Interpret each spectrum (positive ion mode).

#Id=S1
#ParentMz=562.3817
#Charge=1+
peak_mz 89.0595 | rel 1.00 | ion C4H9O2+
peak_mz 133.0859 | rel 0.62
peak_mz 87.0439 | rel 0.13 | ion C4H7O2+
peak_mz 177.1124 | rel 0.12 | ion C8H17O4+
peak_mz 147.1016 | rel 0.09 | ion C7H15O3+
peak_mz 103.0752 | rel 0.07 | ion C5H11O2+
peak_mz 101.0595 | rel 0.05 | ion C5H9O2+
peak_mz 191.1281 | rel 0.04 | ion C9H19O4+
peak_mz 131.0703 | rel 0.03
peak_mz 235.1547 | rel 0.03
peak_mz 545.3556 | rel 0.02
Call: C25H56NO12+; most likely C25H52O12 as [M+NH4]+. No structure assigned. RT = 5.2 min.
Possible structures for C25H52O12 [M+NH4]+ (probability): CC(C)OCCOCCOCCOCCOCCOCCOCCOCCOCCOCCOCCO: 0.06; CCOCCOCCOCCOCCOCCOCCOCCOCCOCCOCCOCCOC: 0.05; CC(COCCOCCOCCOCCOCCO)OCC(C)OCC(C)OCCOCCOCCO (in silico): 0.04; not listed: 0.85

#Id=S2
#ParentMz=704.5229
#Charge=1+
peak_mz 563.5146 | rel 1.00 | ion C33H72O4P+
peak_mz 95.0869 | rel 0.13
peak_mz 81.0710 | rel 0.10
peak_mz 109.1028 | rel 0.07
peak_mz 83.0867 | rel 0.06
peak_mz 97.1026 | rel 0.04
peak_mz 135.1189 | rel 0.04
peak_mz 294.2852 | rel 0.04
peak_mz 121.1031 | rel 0.04
peak_mz 123.1188 | rel 0.03
peak_mz 563.4058 | rel 0.03
peak_mz 563.3577 | rel 0.03
peak_mz 313.2799 | rel 0.03
peak_mz 149.1348 | rel 0.02
peak_mz 251.2417 | rel 0.02
peak_mz 325.2803 | rel 0.02
Call: The ion is C38H75NO8P+. RT = 4.9 min

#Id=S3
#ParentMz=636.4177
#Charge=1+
peak_mz 89.0597 | rel 1.00 | ion C4H9O2+
peak_mz 133.0860 | rel 0.51
peak_mz 87.0440 | rel 0.22 | ion C4H7O2+
peak_mz 177.1124 | rel 0.10 | ion C8H17O4+
peak_mz 131.0704 | rel 0.05 | ion C6H11O3+
peak_mz 147.1017 | rel 0.04 | ion C7H15O3+
peak_mz 175.0967 | rel 0.04
peak_mz 103.0753 | rel 0.03
peak_mz 221.1387 | rel 0.03
peak_mz 101.0597 | rel 0.02
peak_mz 117.0910 | rel 0.02
Call: C28H62NO14+; most likely C28H58O14 as [M+NH4]+. No structure assigned. RT = 5.0 min.
Possible structures for C28H58O14 [M+NH4]+ (probability): CCOCCOCCOCCOCCOCCOCCOCCOCCOCCOCCOCCOCCOCCO: 0.19; OCCOCCOCCOCCOCCOCCOCCCCOCCOCCOCCOCCOCCOCCO (in silico): 0.13; not listed: 0.68

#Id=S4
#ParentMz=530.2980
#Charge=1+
peak_mz 229.1549 | rel 1.00 | ion C11H21N2O3+
peak_mz 127.0866 | rel 0.24 | ion C6H11N2O+
peak_mz 155.0815 | rel 0.14 | ion C7H11N2O2+
peak_mz 120.0808 | rel 0.08 | ion C8H10N+
peak_mz 302.1503 | rel 0.06 | ion C16H20N3O3+
peak_mz 376.2230 | rel 0.04 | ion C20H30N3O4+
peak_mz 284.1398 | rel 0.04
peak_mz 217.1339 | rel 0.03
peak_mz 183.1493 | rel 0.02
peak_mz 530.2959 | rel 0.02 | ion C27H40N5O6+ (precursor)
Call: C27H40N5O6+; most likely C27H39N5O6 as [M+H]+. No structure assigned. RT = 5.0 min.
Possible structures for C27H39N5O6 [M+H]+ (probability): CCC(C)C(NC(=O)C1CCCN1C(=O)C(Cc1ccccc1)NC(=O)C1CCCN1C(=O)CN)C(=O)O: 0.49; CC(C)CC(NC(=O)C1CCCN1C(=O)C(Cc1ccccc1)NC(=O)C1CCCN1C(=O)CN)C(=O)O: 0.21; not listed: 0.30

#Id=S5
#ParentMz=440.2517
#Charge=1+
peak_mz 70.0655 | rel 1.00 | ion C4H8N+
peak_mz 116.0714 | rel 0.48 | ion C5H10NO2+
peak_mz 229.1572 | rel 0.31 | ion C14H19N3+•
peak_mz 244.1315 | rel 0.16
peak_mz 212.1052 | rel 0.12
peak_mz 136.0767 | rel 0.11 | ion C8H10NO+
peak_mz 244.0958 | rel 0.10
peak_mz 120.0816 | rel 0.10 | ion C8H10N+
peak_mz 86.0969 | rel 0.09 | ion C5H12N+
peak_mz 133.0618 | rel 0.07 | ion C4H9N2O3+
peak_mz 230.1162 | rel 0.05
peak_mz 167.0830 | rel 0.05
peak_mz 233.1311 | rel 0.04
peak_mz 147.0774 | rel 0.04
peak_mz 72.0812 | rel 0.04
peak_mz 183.1503 | rel 0.03
peak_mz 71.0686 | rel 0.03
peak_mz 84.0450 | rel 0.03
peak_mz 70.0291 | rel 0.03
peak_mz 129.0663 | rel 0.03
peak_mz 184.1092 | rel 0.02
peak_mz 130.0495 | rel 0.02
peak_mz 195.0786 | rel 0.02
peak_mz 169.1345 | rel 0.02
Call: C20H34N5O6+; most likely C20H33N5O6 as [M+H]+. No structure assigned. RT = 5.1 min

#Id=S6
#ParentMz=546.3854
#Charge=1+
peak_mz 89.0596 | rel 1.00 | ion C4H9O2+
peak_mz 133.0860 | rel 0.55
peak_mz 177.1127 | rel 0.13 | ion C8H17O4+
peak_mz 147.1018 | rel 0.12 | ion C7H15O3+
peak_mz 86.0963 | rel 0.11
peak_mz 87.0440 | rel 0.10 | ion C4H7O2+
peak_mz 183.1497 | rel 0.10
peak_mz 103.0753 | rel 0.09 | ion C5H11O2+
peak_mz 101.0596 | rel 0.06 | ion C5H9O2+
peak_mz 376.2252 | rel 0.06
peak_mz 217.1341 | rel 0.06
peak_mz 191.1283 | rel 0.05 | ion C9H19O4+
peak_mz 546.3875 | rel 0.05 | ion C25H56NO11+ (precursor)
peak_mz 159.0917 | rel 0.05
peak_mz 211.1448 | rel 0.04
peak_mz 245.1294 | rel 0.04
peak_mz 120.0810 | rel 0.04
peak_mz 215.1398 | rel 0.04
peak_mz 501.3299 | rel 0.04
peak_mz 235.1544 | rel 0.03
peak_mz 131.0704 | rel 0.03
peak_mz 169.1338 | rel 0.03
peak_mz 72.0806 | rel 0.03
peak_mz 116.0705 | rel 0.02
peak_mz 301.1562 | rel 0.02
peak_mz 229.1555 | rel 0.02
peak_mz 279.1755 | rel 0.02
peak_mz 197.1294 | rel 0.02
Call: C25H56NO11+; most likely C25H52O11 as [M+NH4]+. No structure assigned. RT = 5.0 min

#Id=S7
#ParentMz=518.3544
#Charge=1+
peak_mz 89.0595 | rel 1.00 | ion C4H9O2+
peak_mz 133.0859 | rel 0.54
peak_mz 87.0439 | rel 0.16 | ion C4H7O2+
peak_mz 177.1124 | rel 0.12 | ion C8H17O4+
peak_mz 103.0752 | rel 0.06 | ion C5H11O2+
peak_mz 147.1016 | rel 0.05 | ion C7H15O3+
peak_mz 131.0703 | rel 0.04 | ion C6H11O3+
peak_mz 101.0595 | rel 0.04
peak_mz 191.1281 | rel 0.03
peak_mz 70.0650 | rel 0.03
peak_mz 117.0545 | rel 0.02
peak_mz 235.1546 | rel 0.02
peak_mz 175.0968 | rel 0.02
peak_mz 221.1390 | rel 0.02
Call: C23H52NO11+; most likely C23H48O11 as [M+NH4]+. No structure assigned. RT = 5.0 min

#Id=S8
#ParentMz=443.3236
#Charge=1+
peak_mz 86.0964 | rel 1.00 | ion C5H12N+
peak_mz 171.1493 | rel 0.96 | ion C9H19N2O+
peak_mz 72.0808 | rel 0.92 | ion C4H10N+
peak_mz 245.1861 | rel 0.59 | ion C12H25N2O3+
peak_mz 199.1442 | rel 0.51 | ion C10H19N2O2+
peak_mz 185.1649 | rel 0.21 | ion C10H21N2O+
peak_mz 213.1599 | rel 0.12 | ion C11H21N2O2+
peak_mz 312.2283 | rel 0.08 | ion C16H30N3O3+
peak_mz 70.0652 | rel 0.07 | ion C4H8N+
peak_mz 231.1703 | rel 0.05 | ion C11H23N2O3+
peak_mz 132.1020 | rel 0.05 | ion C6H14NO2+
peak_mz 83.0491 | rel 0.05 | ion C5H7O+
peak_mz 101.0598 | rel 0.04
peak_mz 199.1800 | rel 0.04
peak_mz 136.0757 | rel 0.04
peak_mz 120.0808 | rel 0.03
peak_mz 267.2066 | rel 0.03
peak_mz 89.0598 | rel 0.02
peak_mz 84.0525 | rel 0.02
Call: C22H43N4O5+; most likely C22H42N4O5 as [M+H]+. No structure assigned. RT = 4.9 min

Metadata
Source: Escherichia coli
Mass spectrometer: Orbitrap ID-X
Study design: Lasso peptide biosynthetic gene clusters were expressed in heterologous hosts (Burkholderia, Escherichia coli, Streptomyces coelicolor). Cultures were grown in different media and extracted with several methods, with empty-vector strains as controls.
Extract: XAD resin
Method: Orbitrap ID-X LC-MS/MS
Dataset: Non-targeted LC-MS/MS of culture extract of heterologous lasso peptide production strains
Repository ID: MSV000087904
